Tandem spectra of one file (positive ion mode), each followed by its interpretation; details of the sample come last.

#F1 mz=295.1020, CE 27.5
strong (>30%): 57.0337 [C3H5O+] 69.0335 [C4H5O+] 73.0283 [C3H5O2+] 85.0283 [C4H5O2+] 97.0282 [C5H5O2+]
medium (5-30%): 55.0182 [C3H3O+] 61.0286 [C2H5O2+] 115.0387 [C5H7O3+] 127.0387 [C6H7O3+] 133.0492 [C5H9O4+]
Interpretation: Composition C11H19O9+; not identified further.
Ranked candidates for C11H20O10 [M+H-H2O]+: Vicianose, OC1COC(OCC2OC(O)C(O)C(O)C2O)C(O)C1O, p=15%; O=CC(O)C(O)C(O)COC1OC(CO)C(O)C(O)C1O, p=3%; none of these, p=82%

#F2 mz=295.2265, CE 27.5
strong (>30%): 67.0543 [C5H7+] 69.0698 [C5H9+] 71.0854 [C5H11+] 79.0540 [C6H7+] 81.0697 [C6H9+] 91.0540 [C7H7+] 93.0697 [C7H9+] 95.0853 [C7H11+] 179.1423 [C12H19O+] 277.2144
Interpretation: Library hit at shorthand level: FA 18:3;O | C18H30O3 | [M+H]+. The places of the oxygens and of any double bond are not determined. (fatty acid).

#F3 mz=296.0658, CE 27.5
strong (>30%): 86.0963 [C5H12N+] 104.1068 [C5H14NO+ choline] 296.0657 [C8H20KNO6P+ (precursor)]
medium (5-30%): 60.0810 [C3H10N+ protonated trimethylamine] 236.9920 [C5H11KO6P+ (piece *CCOP(=O)([O-])OCC(O)CO)]
weak (<5%): 71.0729
Interpretation: Best structure, with high confidence: Glycero-3-phosphocholine, C[N+](C)(C)CCOP(=O)([O-])OCC(O)CO (C8H20NO6P, [M+K]+). Class: Glycerophospholipids.
Ranked candidates for C8H20NO6P [M+K]+: Glycero-3-phosphocholine, C[N+](C)(C)CCOP(=O)([O-])OCC(O)CO, p=95%; none of these, p=5%

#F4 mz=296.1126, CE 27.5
strong (>30%): 85.0282 [C4H5O2+] 120.0805 [C8H10N+]
medium (5-30%): 103.0540 [C8H7+] 166.0859 [C9H12NO2+]
weak (<5%): 57.0337 [C3H5O+] 121.0835 131.0487 [C9H7O+] 250.1064
Interpretation: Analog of Glutamylphenylalanine (NC(CCC(=O)NC(Cc1ccccc1)C(=O)O)C(=O)O); mass difference +0.9840, +O -HN. Likely C14H17NO6, observed as [M+H]+. Suggests NH replaced by O (such as amide to acid). The formula is firmer than the structure.

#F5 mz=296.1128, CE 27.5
strong (>30%): 85.0283 [C4H5O2+] 120.0806 [C8H10N+]
medium (5-30%): 103.0541 [C8H7+] 166.0861 [C9H12NO2+]
weak (<5%): 57.0337 [C3H5O+] 121.0842 131.0492 [C9H7O+] 250.1068
Interpretation: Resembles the [M+H]+ spectrum of Glutamylphenylalanine (NC(CCC(=O)NC(Cc1ccccc1)C(=O)O)C(=O)O, m/z 295.1288); the precursor differs by +O -HN. Likely C14H17NO6, observed as [M+H]+. Probably NH replaced by O (such as amide to acid); the site is not known. Treat the relationship as a lead only.

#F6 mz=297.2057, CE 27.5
strong (>30%): 67.0542 [C5H7+] 79.0540 [C6H7+] 81.0697 [C6H9+] 93.0697 [C7H9+] 95.0853 [C7H11+] 105.0697 [C8H9+] 107.0853 [C8H11+] 121.1009 [C9H13+] 145.1010 [C11H13+] 187.1478 [C14H19+]
Interpretation: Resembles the [M+H]+ spectrum of MG 18:3 (m/z 353.2686); the precursor differs by -C4H8. Likely C17H28O4, observed as [M+H]+. Reads as C4H8 fewer (shorter chain). The formula is firmer than the structure.

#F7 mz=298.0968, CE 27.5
strong (>30%): 136.0616 [C5H6N5+ protonated adenine]
medium (5-30%): 61.0108 [C2H5S+]
weak (<5%): 75.0262 298.0966 [C11H16N5O3S+ (precursor)]
Interpretation: Best structure, with high confidence: 5'-methylthioadenosine, CSCC1OC(n2cnc3c(N)ncnc32)C(O)C1O (C11H15N5O3S, [M+H]+). Class: 5'-deoxyribonucleosides.
Ranked candidates for C11H15N5O3S [M+H]+: 5'-methylthioadenosine, CSCC1OC(n2cnc3c(N)ncnc32)C(O)C1O, p=96%; none of these, p=4%

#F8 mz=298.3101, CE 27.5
strong (>30%): 298.3098 [C19H40NO+ (precursor)]
medium (5-30%): 57.0701 [C4H9+] 88.0755 [C4H10NO+] 102.0911 [C5H12NO+] 256.2629 [C16H34NO+ (C3H6 lost)]
weak (<5%): 60.0809 [C3H10N+] 71.0855 [C5H11+] 74.0599 [C3H8NO+] 116.1068 [C6H14NO+] 130.1224 [C7H16NO+]
Interpretation: Ion C19H40NO+, likely [M+H]+ of C19H39NO; structure open.

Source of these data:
Species named by the depositors: Glycine max
MS platform: Q Exactive
Study: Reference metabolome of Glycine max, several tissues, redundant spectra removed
